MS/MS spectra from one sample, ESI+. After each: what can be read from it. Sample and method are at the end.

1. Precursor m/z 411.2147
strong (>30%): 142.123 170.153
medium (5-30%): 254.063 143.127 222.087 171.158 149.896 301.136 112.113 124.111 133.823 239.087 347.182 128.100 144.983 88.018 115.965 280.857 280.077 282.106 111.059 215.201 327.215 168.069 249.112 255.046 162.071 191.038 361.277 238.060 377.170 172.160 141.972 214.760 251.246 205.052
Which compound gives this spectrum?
[M+H]+ of C24H30N2O2S: Piperacetazine, CC(=O)c1ccc2c(c1)N(CCCN1CCC(CCO)CC1)c1ccccc1S2. (p = 1.00). Eluted at 3.2 min.
Peaks:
112.113 C7H14N+
124.111 C8H14N+
142.123 C8H16NO+
170.153 C10H20NO+
254.063 C15H12NOS+ loss of C9H19NO
255.046 C15H11O2S+ loss of C9H20N2
280.077 C17H14NOS+ loss of C7H17NO
301.136 C17H21N2OS+ loss of C7H10O
327.215 C22H31S+ loss of C2N2O2
377.170 C23H25N2OS+ loss of CH6O
Structure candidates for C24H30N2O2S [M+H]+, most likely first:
Piperacetazine, CC(=O)c1ccc2c(c1)N(CCCN1CCC(CCO)CC1)c1ccccc1S2 (1.00)
other (0.00)

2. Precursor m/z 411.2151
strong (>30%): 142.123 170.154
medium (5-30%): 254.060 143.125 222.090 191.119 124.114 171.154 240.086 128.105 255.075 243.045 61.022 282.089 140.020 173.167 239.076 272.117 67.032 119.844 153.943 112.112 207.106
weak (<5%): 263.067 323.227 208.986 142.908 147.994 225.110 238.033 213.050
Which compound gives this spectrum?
[M+H]+ of C24H30N2O2S: Piperacetazine, CC(=O)c1ccc2c(c1)N(CCCN1CCC(CCO)CC1)c1ccccc1S2. (p = 1.00). Eluted at 3.4 min.
Peaks:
112.112 C7H14N+
128.105 C7H14NO+
142.123 C8H16NO+
170.154 C10H20NO+
213.050 C12H9N2S+ loss of C12H22O2
222.090 C15H12NO+ loss of C9H19NOS
238.033 C14H8NOS+ loss of C10H23NO
240.086 C15H14NS+ loss of C9H17NO2
243.045 C14H11O2S+ loss of C10H20N2
254.060 C15H12NOS+ loss of C9H19NO
Structure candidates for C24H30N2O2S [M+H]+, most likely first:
Piperacetazine, CC(=O)c1ccc2c(c1)N(CCCN1CCC(CCO)CC1)c1ccccc1S2 (1.00)
other (0.00)

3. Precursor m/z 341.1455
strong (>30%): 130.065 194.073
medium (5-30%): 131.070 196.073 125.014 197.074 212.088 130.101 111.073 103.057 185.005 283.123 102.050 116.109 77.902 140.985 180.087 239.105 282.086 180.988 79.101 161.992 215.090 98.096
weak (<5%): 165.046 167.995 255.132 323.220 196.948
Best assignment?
[M+Na]+ of C15H21F3N2O2: Fluvoxamine, COCCCCC(=NOCCN)c1ccc(C(F)(F)F)cc1. This ion alone may not settle the call. (p = 0.90). Eluted at 3.9 min.
Peaks:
98.096 C6H12N+
111.073 C3H9F2N2+
130.101 C7H13FN+
196.073 C8H12FNNaO2+ loss of C7H9F2N
239.105 C14H14F3+ loss of CH7N2NaO2

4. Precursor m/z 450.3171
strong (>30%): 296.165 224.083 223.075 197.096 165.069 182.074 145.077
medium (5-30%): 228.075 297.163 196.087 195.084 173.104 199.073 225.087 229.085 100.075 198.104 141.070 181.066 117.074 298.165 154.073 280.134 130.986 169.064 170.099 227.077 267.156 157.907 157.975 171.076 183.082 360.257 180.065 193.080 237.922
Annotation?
[M+H]+ of C28H39N3O2: Snc 80, C=CCN1CC(C)N(C(c2ccc(C(=O)N(CC)CC)cc2)c2cccc(OC)c2)CC1C. Likely class: Benzene and substituted derivatives. (p = 0.94). Eluted at 4.3 min.
Peaks:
100.075 C5H10NO+
141.070 C11H9+
145.077 C9H9N2+
165.069 C13H9+
169.064 C12H9O+
181.066 C13H9O+
196.087 C12H10N3+
197.096 C14H13O+
223.075 C15H11O2+
224.083 C13H10N3O+
228.075 C12H10N3O2+
280.134 C18H18NO2+ loss of C10H22N2
296.165 C19H22NO2+ loss of C9H18N2
Structure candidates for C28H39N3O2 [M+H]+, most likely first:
Snc 80, C=CCN1CC(C)N(C(c2ccc(C(=O)N(CC)CC)cc2)c2cccc(OC)c2)CC1C (0.94)
other (0.06)

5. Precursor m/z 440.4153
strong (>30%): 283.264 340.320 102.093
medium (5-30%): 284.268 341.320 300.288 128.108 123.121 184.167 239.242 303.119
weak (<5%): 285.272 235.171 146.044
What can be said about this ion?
Ion C27H54NO3+, likely [M+H]+ of C27H53NO3; structure open. Likely class: Fatty Acyls. (p = 0.93). Eluted at 6.0 min.
Peaks:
128.108 C7H14NO+
184.167 C11H22NO+
235.171 C15H23O2+
283.264 C18H35O2+ loss of C9H19NO
300.288 C18H38NO2+ loss of C9H16O
340.320 C21H42NO2+ loss of C6H12O
341.320 C25H41+ loss of C2H13NO3
Structure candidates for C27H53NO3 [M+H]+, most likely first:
CCCCCCCCCCCCCCCC(=O)OCCN1C(C)(C)CC(O)CC1(C)C (in silico) (0.21)
other (0.79)

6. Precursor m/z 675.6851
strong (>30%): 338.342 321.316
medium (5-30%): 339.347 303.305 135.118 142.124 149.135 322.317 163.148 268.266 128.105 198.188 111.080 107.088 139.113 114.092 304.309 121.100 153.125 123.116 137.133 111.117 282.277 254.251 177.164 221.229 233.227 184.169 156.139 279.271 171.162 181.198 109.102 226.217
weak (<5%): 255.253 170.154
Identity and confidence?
The ion is C44H87N2O2+. (p = 0.97). Eluted at 8.2 min.
Peaks:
109.102 C8H13+
111.080 C7H11O+
111.117 C8H15+
114.092 C6H12NO+
121.100 C9H13+
123.116 C9H15+
128.105 C7H14NO+
135.118 C10H15+
137.133 C10H17+
139.113 C9H15O+
142.124 C8H16NO+
153.125 C10H17O+
156.139 C9H18NO+
163.148 C12H19+
170.154 C10H20NO+
177.164 C13H21+
184.169 C11H22NO+
226.217 C14H28NO+
233.227 C17H29+
282.277 C18H36NO+
303.305 C22H39+
321.316 C22H41O+
338.342 C22H44NO+

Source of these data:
Instrument: maXis
Sample: extract: methanol; run type: standard; dose: 10 µM
Project: NIH Pharmacologically Active Library
Repository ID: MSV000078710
